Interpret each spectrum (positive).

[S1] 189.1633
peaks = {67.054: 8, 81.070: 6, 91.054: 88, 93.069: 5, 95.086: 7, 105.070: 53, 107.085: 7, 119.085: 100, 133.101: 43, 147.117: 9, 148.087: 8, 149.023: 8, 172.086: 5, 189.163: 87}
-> The ion is C14H21+. Elutes at 6.9 min.
Peak assignments: 67.054 C5H7+ (C9H14 lost) | 81.070 C6H9+ (C8H12 lost) | 91.054 C7H7+ (C7H14 lost) | 93.069 C7H9+ (C7H12 lost) | 95.086 C7H11+ (C7H10 lost) | 105.070 C8H9+ (C6H12 lost) | 107.085 C8H11+ (C6H10 lost) | 119.085 C9H11+ (C5H10 lost) | 133.101 C10H13+ (C4H8 lost) | 147.117 C11H15+ (C3H6 lost) | 189.163 C14H21+ (precursor)

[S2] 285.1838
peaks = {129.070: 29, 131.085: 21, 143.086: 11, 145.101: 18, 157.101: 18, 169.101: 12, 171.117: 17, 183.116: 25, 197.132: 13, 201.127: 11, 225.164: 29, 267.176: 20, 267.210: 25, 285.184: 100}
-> The ion is C19H25O2+. Elutes at 6.6 min.
Peak assignments: 129.070 C10H9+ (C9H16O2 lost) | 131.085 C10H11+ (C9H14O2 lost) | 143.086 C11H11+ (C8H14O2 lost) | 145.101 C11H13+ (C8H12O2 lost) | 157.101 C12H13+ (C7H12O2 lost) | 169.101 C13H13+ (C6H12O2 lost) | 171.117 C13H15+ (C6H10O2 lost) | 183.116 C14H15+ (C5H10O2 lost) | 197.132 C15H17+ (C4H8O2 lost) | 201.127 C14H17O+ (C5H8O lost) | 225.164 C17H21+ (C2H4O2 lost) | 285.184 C19H25O2+ (precursor)

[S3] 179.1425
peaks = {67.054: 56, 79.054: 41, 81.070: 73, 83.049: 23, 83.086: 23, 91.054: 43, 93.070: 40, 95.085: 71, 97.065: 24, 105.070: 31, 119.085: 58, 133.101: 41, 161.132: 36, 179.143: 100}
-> The ion is C12H19O+. Elutes at 6.5 min.
Peak assignments: 67.054 C5H7+ (C7H12O lost) | 79.054 C6H7+ (C6H12O lost) | 81.070 C6H9+ (C6H10O lost) | 83.049 C5H7O+ (C7H12 lost) | 83.086 C6H11+ (C6H8O lost) | 91.054 C7H7+ (C5H12O lost) | 93.070 C7H9+ (C5H10O lost) | 95.085 C7H11+ (C5H8O lost) | 97.065 C6H9O+ (C6H10 lost) | 105.070 C8H9+ (C4H10O lost) | 119.085 C9H11+ (C3H8O lost) | 133.101 C10H13+ (C2H6O lost) | 161.132 C12H17+ (H2O lost) | 179.143 C12H19O+ (precursor)

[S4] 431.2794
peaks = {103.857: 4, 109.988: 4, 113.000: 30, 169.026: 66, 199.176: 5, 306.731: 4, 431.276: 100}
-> Unknown. Elutes at 7.0 min.

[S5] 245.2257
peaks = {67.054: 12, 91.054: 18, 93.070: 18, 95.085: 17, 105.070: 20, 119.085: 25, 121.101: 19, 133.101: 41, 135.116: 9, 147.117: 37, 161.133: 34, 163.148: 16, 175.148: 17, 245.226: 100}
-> The ion is C18H29+. Elutes at 6.7 min.
Peak assignments: 67.054 C5H7+ (C13H22 lost) | 91.054 C7H7+ (C11H22 lost) | 93.070 C7H9+ (C11H20 lost) | 95.085 C7H11+ (C11H18 lost) | 105.070 C8H9+ (C10H20 lost) | 119.085 C9H11+ (C9H18 lost) | 121.101 C9H13+ (C9H16 lost) | 133.101 C10H13+ (C8H16 lost) | 135.116 C10H15+ (C8H14 lost) | 147.117 C11H15+ (C7H14 lost) | 161.133 C12H17+ (C6H12 lost) | 163.148 C12H19+ (C6H10 lost) | 175.148 C13H19+ (C5H10 lost) | 245.226 C18H29+ (precursor)

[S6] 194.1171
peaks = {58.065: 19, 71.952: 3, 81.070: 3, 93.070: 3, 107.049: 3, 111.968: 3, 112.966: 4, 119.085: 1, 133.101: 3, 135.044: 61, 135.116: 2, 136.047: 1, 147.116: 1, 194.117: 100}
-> The ion is C11H16NO2+. Elutes at 6.6 min.
Chance of each structure for C11H16NO2 [M]+: (4-carboxyphenyl)methyl-trimethylazanium, C[N+](C)(C)Cc1ccc(C(=O)O)cc1 (0.30) | not listed (0.70)
Peak assignments: 58.065 C3H8N+ (C8H8O2 lost) | 81.070 C6H9+ (C5H7NO2 lost) | 93.070 C7H9+ (C4H7NO2 lost) | 107.049 C7H7O+ (C4H9NO lost) | 133.101 C10H13+ (CH3NO2 lost) | 135.044 C8H7O2+ (C3H9N lost) | 135.116 C10H15+ (CHNO2 lost) | 194.117 C11H16NO2+ (precursor)

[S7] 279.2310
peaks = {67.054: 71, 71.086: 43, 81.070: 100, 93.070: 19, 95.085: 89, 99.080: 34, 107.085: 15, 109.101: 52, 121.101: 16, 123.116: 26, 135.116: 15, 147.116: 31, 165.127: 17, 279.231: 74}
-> The ion is C18H31O2+. Class: Fatty Acyls. Elutes at 6.8 min.
Peak assignments: 67.054 C5H7+ | 71.086 C5H11+ | 81.070 C6H9+ (C12H22O2 lost) | 93.070 C7H9+ (C11H22O2 lost) | 95.085 C7H11+ (C11H20O2 lost) | 99.080 C6H11O+ (C12H20O lost) | 107.085 C8H11+ (C10H20O2 lost) | 109.101 C8H13+ (C10H18O2 lost) | 121.101 C9H13+ (C9H18O2 lost) | 123.116 C9H15+ (C9H16O2 lost) | 135.116 C10H15+ (C8H16O2 lost) | 147.116 C11H15+ (C7H16O2 lost) | 165.127 C11H17O+ (C7H14O lost) | 279.231 C18H31O2+ (precursor)

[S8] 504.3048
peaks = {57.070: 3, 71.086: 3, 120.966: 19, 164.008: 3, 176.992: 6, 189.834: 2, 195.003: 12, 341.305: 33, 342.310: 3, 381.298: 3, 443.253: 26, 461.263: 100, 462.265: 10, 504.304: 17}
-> LPE 18:0, C23H48NO7P, [M+Na]+ (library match). The spectrum gives chain length, not branching or attachment site. (lysophosphatidylethanolamine). Elutes at 6.8 min.
Peak assignments: 164.008 C2H8NNaO4P+ | 176.992 C3H7NaO5P+ | 195.003 C3H9NaO6P+ | 341.305 C21H41O3+ (C2H7NNaO4P lost) | 381.298 C21H42NaO4+ (C2H6NO3P lost) | 443.253 C21H41NaO6P+ (C2H7NO lost) | 461.263 C21H43NaO7P+ (C2H5N lost) | 504.304 C23H48NNaO7P+ (precursor)

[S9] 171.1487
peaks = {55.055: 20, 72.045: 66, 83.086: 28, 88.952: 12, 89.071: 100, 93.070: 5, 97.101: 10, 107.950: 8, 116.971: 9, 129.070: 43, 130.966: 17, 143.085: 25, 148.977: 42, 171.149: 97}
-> C9H19N2O+; most likely C9H18N2O as [M+H]+. No structure assigned. Elutes at 6.6 min.
Chance of each structure for C9H18N2O [M+H]+: 3-Cyclohexyl-1,1-dimethylurea, CN(C)C(=O)NC1CCCCC1 (0.26) | not listed (0.74)
Peak assignments: 55.055 C4H7+ (C5H12N2O lost) | 72.045 C3H6NO+ (C6H13N lost) | 83.086 C6H11+ (C3H8N2O lost) | 89.071 C3H9N2O+ (C6H10 lost) | 93.070 C7H9+ (C2H10N2O lost) | 97.101 C7H13+ (C2H6N2O lost) | 171.149 C9H19N2O+ (precursor)

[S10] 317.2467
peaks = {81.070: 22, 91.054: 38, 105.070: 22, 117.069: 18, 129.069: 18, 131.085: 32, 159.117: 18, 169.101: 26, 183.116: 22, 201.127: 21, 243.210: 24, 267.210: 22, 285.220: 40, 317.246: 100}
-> The ion is C21H33O2+. Elutes at 7.1 min.
Peak assignments: 81.070 C6H9+ | 91.054 C7H7+ | 105.070 C8H9+ | 117.069 C9H9+ | 129.069 C10H9+ (C11H24O2 lost) | 131.085 C10H11+ (C11H22O2 lost) | 159.117 C12H15+ (C9H18O2 lost) | 169.101 C13H13+ (C8H20O2 lost) | 201.127 C14H17O+ (C7H16O lost) | 243.210 C18H27+ (C3H6O2 lost) | 267.210 C20H27+ (CH6O2 lost) | 285.220 C20H29O+ (CH4O lost) | 317.246 C21H33O2+ (precursor)

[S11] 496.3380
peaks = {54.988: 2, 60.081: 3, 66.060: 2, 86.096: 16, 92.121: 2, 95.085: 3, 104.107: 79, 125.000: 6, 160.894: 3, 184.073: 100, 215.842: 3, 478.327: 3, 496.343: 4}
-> lysophosphatidylcholine; LPC 16:0; C24H50NO7P; [M+H]+. The spectrum gives chain length, not branching or attachment site. Elutes at 6.6 min.
Peak assignments: 86.096 C5H12N+ | 104.107 C5H14NO+ | 125.000 C2H6O4P+ | 184.073 C5H15NO4P+ | 496.343 C24H51NO7P+ (precursor)

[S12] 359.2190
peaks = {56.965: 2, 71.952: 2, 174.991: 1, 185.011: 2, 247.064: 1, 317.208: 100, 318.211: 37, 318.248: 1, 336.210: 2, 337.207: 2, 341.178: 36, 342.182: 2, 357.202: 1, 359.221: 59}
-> No annotation. Elutes at 6.6 min.

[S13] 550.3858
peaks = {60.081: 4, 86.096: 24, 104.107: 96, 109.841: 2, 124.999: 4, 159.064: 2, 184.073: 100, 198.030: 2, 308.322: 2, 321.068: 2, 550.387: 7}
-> Fragments are those of a lysophosphatidylcholine. Mass fits LPC 20:1, C28H56NO7P, as [M+H]+. Elutes at 7.0 min.
Peak assignments: 60.081 C3H10N+ | 86.096 C5H12N+ | 104.107 C5H14NO+ | 124.999 C2H6O4P+ | 184.073 C5H15NO4P+ | 550.387 C28H57NO7P+ (precursor)

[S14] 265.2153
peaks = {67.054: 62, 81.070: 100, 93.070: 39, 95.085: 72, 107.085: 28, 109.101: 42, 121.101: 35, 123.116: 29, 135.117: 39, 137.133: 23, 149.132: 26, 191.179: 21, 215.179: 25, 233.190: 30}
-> The ion is C17H29O2+. Class: Fatty Acyls. Elutes at 6.6 min.
Peak assignments: 67.054 C5H7+ (C12H22O2 lost) | 81.070 C6H9+ (C11H20O2 lost) | 93.070 C7H9+ (C10H20O2 lost) | 95.085 C7H11+ (C10H18O2 lost) | 107.085 C8H11+ (C9H18O2 lost) | 109.101 C8H13+ (C9H16O2 lost) | 121.101 C9H13+ (C8H16O2 lost) | 123.116 C9H15+ (C8H14O2 lost) | 135.117 C10H15+ (C7H14O2 lost) | 137.133 C10H17+ (C7H12O2 lost) | 149.132 C11H17+ (C6H12O2 lost) | 191.179 C14H23+ (C3H6O2 lost) | 215.179 C16H23+ (CH6O2 lost) | 233.190 C16H25O+ (CH4O lost)

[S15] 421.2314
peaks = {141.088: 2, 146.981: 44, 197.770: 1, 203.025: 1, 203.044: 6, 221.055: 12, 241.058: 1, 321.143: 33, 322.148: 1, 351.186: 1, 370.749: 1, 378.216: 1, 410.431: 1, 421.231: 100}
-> C18H39NaO7P+; most likely C18H39O7P as [M+Na]+. No structure assigned. Class: Organic phosphoric acids and derivatives. Elutes at 6.6 min.
Chance of each structure for C18H39O7P [M+Na]+: Tri(butoxyethyl)phosphate, CCCCOCCOP(=O)(OCCOCCCC)OCCOCCCC (0.17) | not listed (0.83)
Peak assignments: 141.088 C6H14NaO2+ | 146.981 C2H5NaO4P+ | 203.044 C6H13NaO4P+ | 221.055 C6H15NaO5P+ | 321.143 C12H27NaO6P+ (C6H12O lost) | 421.231 C18H39NaO7P+ (precursor)

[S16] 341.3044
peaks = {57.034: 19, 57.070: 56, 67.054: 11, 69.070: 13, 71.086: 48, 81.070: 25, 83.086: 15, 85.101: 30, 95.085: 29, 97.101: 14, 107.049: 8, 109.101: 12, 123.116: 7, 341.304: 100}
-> The ion is C21H41O3+. Class: Glycerolipids. May be an in-source fragment. Elutes at 6.7 min.
Peak assignments: 57.034 C3H5O+ | 57.070 C4H9+ | 67.054 C5H7+ | 69.070 C5H9+ | 71.086 C5H11+ | 81.070 C6H9+ | 83.086 C6H11+ | 85.101 C6H13+ | 95.085 C7H11+ | 97.101 C7H13+ | 107.049 C7H7O+ | 109.101 C8H13+ | 123.116 C9H15+ | 341.304 C21H41O3+ (precursor)

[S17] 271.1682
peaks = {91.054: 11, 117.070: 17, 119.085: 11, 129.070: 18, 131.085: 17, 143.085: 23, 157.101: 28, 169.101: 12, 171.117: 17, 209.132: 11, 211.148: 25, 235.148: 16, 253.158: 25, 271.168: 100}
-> The ion is C18H23O2+. Elutes at 6.6 min.
Peak assignments: 91.054 C7H7+ (C11H16O2 lost) | 117.070 C9H9+ (C9H14O2 lost) | 119.085 C9H11+ (C9H12O2 lost) | 129.070 C10H9+ (C8H14O2 lost) | 131.085 C10H11+ (C8H12O2 lost) | 143.085 C11H11+ (C7H12O2 lost) | 157.101 C12H13+ (C6H10O2 lost) | 169.101 C13H13+ (C5H10O2 lost) | 171.117 C13H15+ (C5H8O2 lost) | 209.132 C16H17+ (C2H6O2 lost) | 211.148 C16H19+ (C2H4O2 lost) | 235.148 C18H19+ (2 H2O lost) | 253.158 C18H21O+ (H2O lost) | 271.168 C18H23O2+ (precursor)

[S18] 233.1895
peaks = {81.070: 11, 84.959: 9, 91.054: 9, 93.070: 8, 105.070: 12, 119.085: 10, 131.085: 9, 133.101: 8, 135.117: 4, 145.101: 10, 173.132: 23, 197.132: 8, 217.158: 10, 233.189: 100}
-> The ion is C16H25O+. Elutes at 6.6 min.
Peak assignments: 81.070 C6H9+ (C10H16O lost) | 91.054 C7H7+ (C9H18O lost) | 93.070 C7H9+ (C9H16O lost) | 105.070 C8H9+ (C8H16O lost) | 119.085 C9H11+ (C7H14O lost) | 131.085 C10H11+ (C6H14O lost) | 133.101 C10H13+ (C6H12O lost) | 135.117 C10H15+ (C6H10O lost) | 145.101 C11H13+ (C5H12O lost) | 173.132 C13H17+ (C3H8O lost) | 217.158 C15H21O+ (CH4 lost) | 233.189 C16H25O+ (precursor)

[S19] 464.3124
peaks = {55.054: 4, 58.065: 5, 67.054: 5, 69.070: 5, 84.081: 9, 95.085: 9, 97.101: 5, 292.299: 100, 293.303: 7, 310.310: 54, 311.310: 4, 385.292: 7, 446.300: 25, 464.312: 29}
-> C23H47NO6P+; most likely C23H46NO6P as [M+H]+. No structure assigned. Class: Glycerophospholipids. Elutes at 6.5 min.
Chance of each structure for C23H46NO6P [M+H]+: CCCCCC=CCC=CCCCCCCCCNCCOP(=O)(O)OCC(O)CO (in silico) (0.13) | not listed (0.87)
Peak assignments: 58.065 C3H8N+ | 67.054 C5H7+ | 69.070 C5H9+ | 84.081 C5H10N+ | 95.085 C7H11+ | 97.101 C7H13+ | 292.299 C20H38N+ (C3H9O6P lost) | 310.310 C20H40NO+ (C3H7O5P lost) | 464.312 C23H47NO6P+ (precursor)

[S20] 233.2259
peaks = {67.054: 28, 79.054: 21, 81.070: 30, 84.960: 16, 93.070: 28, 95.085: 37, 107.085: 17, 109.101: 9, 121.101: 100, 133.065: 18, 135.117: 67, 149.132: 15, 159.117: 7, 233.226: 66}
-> The ion is C17H29+. Elutes at 6.9 min.
Chance of each structure for C17H30O [M+H-H2O]+: heptadeca-7,9,12-trien-6-ol, CCCCC=CCC=CC=CC(O)CCCCC (0.08) | C=CCCCCCC(O)C=CC=CCCCCC (in silico) (0.04) | not listed (0.88)
Peak assignments: 67.054 C5H7+ (C12H22 lost) | 79.054 C6H7+ (C11H22 lost) | 81.070 C6H9+ (C11H20 lost) | 93.070 C7H9+ (C10H20 lost) | 95.085 C7H11+ (C10H18 lost) | 107.085 C8H11+ (C9H18 lost) | 109.101 C8H13+ (C9H16 lost) | 121.101 C9H13+ (C8H16 lost) | 135.117 C10H15+ (C7H14 lost) | 149.132 C11H17+ (C6H12 lost) | 233.226 C17H29+ (precursor)

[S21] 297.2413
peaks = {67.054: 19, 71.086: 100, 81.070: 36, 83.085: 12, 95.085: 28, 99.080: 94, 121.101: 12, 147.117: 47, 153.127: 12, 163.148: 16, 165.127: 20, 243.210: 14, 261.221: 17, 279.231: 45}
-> C18H33O3+; most likely C18H32O3 as [M+H]+. No structure assigned. Class: Fatty Acyls. Elutes at 6.8 min.
Peak assignments: 67.054 C5H7+ | 71.086 C5H11+ | 81.070 C6H9+ | 83.085 C6H11+ | 95.085 C7H11+ | 99.080 C6H11O+ (C12H22O2 lost) | 121.101 C9H13+ (C9H20O3 lost) | 147.117 C11H15+ (C7H18O3 lost) | 153.127 C10H17O+ (C8H16O2 lost) | 163.148 C12H19+ (C6H14O3 lost) | 165.127 C11H17O+ (C7H16O2 lost) | 243.210 C18H27+ (3 H2O lost) | 261.221 C18H29O+ (2 H2O lost) | 279.231 C18H31O2+ (H2O lost)

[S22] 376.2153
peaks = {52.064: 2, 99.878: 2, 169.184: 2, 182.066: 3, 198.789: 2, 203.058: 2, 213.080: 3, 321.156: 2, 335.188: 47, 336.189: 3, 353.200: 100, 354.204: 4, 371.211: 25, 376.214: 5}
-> Unknown. Elutes at 6.9 min.

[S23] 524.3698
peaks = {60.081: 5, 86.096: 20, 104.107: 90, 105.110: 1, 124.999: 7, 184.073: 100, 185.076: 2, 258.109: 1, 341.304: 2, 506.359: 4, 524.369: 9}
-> Level 3: LPC 18:0 | C26H54NO7P | [M+H]+. Elutes at 6.8 min.
Peak assignments: 60.081 C3H10N+ | 86.096 C5H12N+ | 104.107 C5H14NO+ | 124.999 C2H6O4P+ | 184.073 C5H15NO4P+ | 506.359 C26H53NO6P+ (H2O lost) | 524.369 C26H55NO7P+ (precursor)

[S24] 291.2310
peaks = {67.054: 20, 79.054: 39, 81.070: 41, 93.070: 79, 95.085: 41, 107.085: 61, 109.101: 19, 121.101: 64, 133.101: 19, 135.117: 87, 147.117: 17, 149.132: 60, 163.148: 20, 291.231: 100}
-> The ion is C19H31O2+. Class: Fatty Acyls. Elutes at 7.0 min.
Peak assignments: 67.054 C5H7+ | 79.054 C6H7+ | 81.070 C6H9+ | 93.070 C7H9+ (C12H22O2 lost) | 95.085 C7H11+ (C12H20O2 lost) | 107.085 C8H11+ (C11H20O2 lost) | 109.101 C8H13+ (C11H18O2 lost) | 121.101 C9H13+ (C10H18O2 lost) | 133.101 C10H13+ (C9H18O2 lost) | 135.117 C10H15+ (C9H16O2 lost) | 147.117 C11H15+ (C8H16O2 lost) | 149.132 C11H17+ (C8H14O2 lost) | 163.148 C12H19+ (C7H12O2 lost) | 291.231 C19H31O2+ (precursor)

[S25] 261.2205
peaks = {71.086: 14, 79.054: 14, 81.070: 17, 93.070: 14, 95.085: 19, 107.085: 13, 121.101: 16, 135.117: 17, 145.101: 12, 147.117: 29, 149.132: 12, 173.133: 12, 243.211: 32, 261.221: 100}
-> The ion is C18H29O+. Class: Fatty Acyls. Elutes at 6.8 min.
Peak assignments: 71.086 C5H11+ (C13H18O lost) | 79.054 C6H7+ (C12H22O lost) | 81.070 C6H9+ (C12H20O lost) | 93.070 C7H9+ (C11H20O lost) | 95.085 C7H11+ (C11H18O lost) | 107.085 C8H11+ (C10H18O lost) | 121.101 C9H13+ (C9H16O lost) | 135.117 C10H15+ (C8H14O lost) | 145.101 C11H13+ (C7H16O lost) | 147.117 C11H15+ (C7H14O lost) | 149.132 C11H17+ (C7H12O lost) | 173.133 C13H17+ (C5H12O lost) | 243.211 C18H27+ (H2O lost) | 261.221 C18H29O+ (precursor)

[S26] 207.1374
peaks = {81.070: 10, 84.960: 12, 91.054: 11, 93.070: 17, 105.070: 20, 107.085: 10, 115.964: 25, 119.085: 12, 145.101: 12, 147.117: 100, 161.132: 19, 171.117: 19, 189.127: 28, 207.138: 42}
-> The ion is C13H19O2+. Elutes at 6.6 min.
Peak assignments: 81.070 C6H9+ (C7H10O2 lost) | 91.054 C7H7+ (C6H12O2 lost) | 93.070 C7H9+ (C6H10O2 lost) | 105.070 C8H9+ (C5H10O2 lost) | 107.085 C8H11+ (C5H8O2 lost) | 119.085 C9H11+ (C4H8O2 lost) | 145.101 C11H13+ (C2H6O2 lost) | 147.117 C11H15+ (C2H4O2 lost) | 161.132 C12H17+ (CH2O2 lost) | 171.117 C13H15+ (2 H2O lost) | 189.127 C13H17O+ (H2O lost) | 207.138 C13H19O2+ (precursor)

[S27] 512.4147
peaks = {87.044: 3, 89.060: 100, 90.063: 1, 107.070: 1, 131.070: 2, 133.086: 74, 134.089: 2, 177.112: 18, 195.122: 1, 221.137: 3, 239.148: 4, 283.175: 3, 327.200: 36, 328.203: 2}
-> C26H58NO8+; most likely C26H54O8 as [M+NH4]+. No structure assigned. Class: Organooxygen compounds. Elutes at 7.0 min.
Chance of each structure for C26H54O8 [M+NH4]+: Dodecylheptaglycol, CCCCCCCCCCCCOCCOCCOCCOCCOCCOCCOCCO (0.30) | CCCCCCCCCCC(C)OCCOCCOCCOCCOCCOCCOCCO (in silico) (0.05) | not listed (0.65)
Peak assignments: 89.060 C4H9O2+ | 133.086 C6H13O3+ | 177.112 C8H17O4+ | 239.148 C10H23O6+ | 327.200 C14H31O8+ (C12H27N lost)

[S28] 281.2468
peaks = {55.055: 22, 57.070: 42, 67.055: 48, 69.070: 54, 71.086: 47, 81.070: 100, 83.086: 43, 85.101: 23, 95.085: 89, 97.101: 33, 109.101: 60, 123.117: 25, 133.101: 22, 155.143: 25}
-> The ion is C18H33O2+. Class: Fatty Acyls. Elutes at 7.2 min.
Peak assignments: 55.055 C4H7+ | 57.070 C4H9+ | 67.055 C5H7+ | 69.070 C5H9+ | 71.086 C5H11+ | 81.070 C6H9+ | 83.086 C6H11+ (C12H22O2 lost) | 85.101 C6H13+ (C12H20O2 lost) | 95.085 C7H11+ (C11H22O2 lost) | 97.101 C7H13+ (C11H20O2 lost) | 109.101 C8H13+ (C10H20O2 lost) | 123.117 C9H15+ (C9H18O2 lost) | 133.101 C10H13+ (C8H20O2 lost) | 155.143 C10H19O+ (C8H14O lost)

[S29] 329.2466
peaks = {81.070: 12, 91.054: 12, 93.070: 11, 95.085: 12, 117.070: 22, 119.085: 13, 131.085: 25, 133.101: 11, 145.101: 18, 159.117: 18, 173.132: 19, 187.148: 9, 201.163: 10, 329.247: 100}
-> The ion is C22H33O2+. Elutes at 6.7 min.
Peak assignments: 81.070 C6H9+ | 91.054 C7H7+ | 93.070 C7H9+ | 95.085 C7H11+ | 117.070 C9H9+ | 119.085 C9H11+ | 131.085 C10H11+ (C12H22O2 lost) | 133.101 C10H13+ (C12H20O2 lost) | 145.101 C11H13+ (C11H20O2 lost) | 159.117 C12H15+ (C10H18O2 lost) | 173.132 C13H17+ (C9H16O2 lost) | 187.148 C14H19+ (C8H14O2 lost) | 201.163 C15H21+ (C7H12O2 lost) | 329.247 C22H33O2+ (precursor)

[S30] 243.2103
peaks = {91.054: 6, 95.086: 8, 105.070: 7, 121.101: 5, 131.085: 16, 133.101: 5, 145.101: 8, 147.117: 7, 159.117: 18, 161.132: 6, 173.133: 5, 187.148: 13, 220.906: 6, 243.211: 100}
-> The ion is C18H27+. Elutes at 7.0 min.
Chance of each structure for C18H28O [M+H-H2O]+: CCC=CCC=CCC=CC=CC(O)CC=CCC (in silico) (0.04) | CCC=CCC=CC=CC(O)CC=CCC=CCC (in silico) (0.03) | CCC=CCC=CCC=CCC=CC=CC(O)CC (in silico) (0.03) | not listed (0.90)
Peak assignments: 91.054 C7H7+ (C11H20 lost) | 95.086 C7H11+ (C11H16 lost) | 105.070 C8H9+ (C10H18 lost) | 121.101 C9H13+ (C9H14 lost) | 131.085 C10H11+ (C8H16 lost) | 133.101 C10H13+ (C8H14 lost) | 145.101 C11H13+ (C7H14 lost) | 147.117 C11H15+ (C7H12 lost) | 159.117 C12H15+ (C6H12 lost) | 161.132 C12H17+ (C6H10 lost) | 173.133 C13H17+ (C5H10 lost) | 187.148 C14H19+ (C4H8 lost) | 243.211 C18H27+ (precursor)

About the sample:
Sample origin: Mus musculus
Mass spectrometer: Q Exactive
Preparation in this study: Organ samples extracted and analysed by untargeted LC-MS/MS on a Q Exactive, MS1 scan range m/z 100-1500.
Run details: material: heart; sex: female
Data set: ABX 3D Mouse Plates 22-28
Tags: 3DMouse
Repository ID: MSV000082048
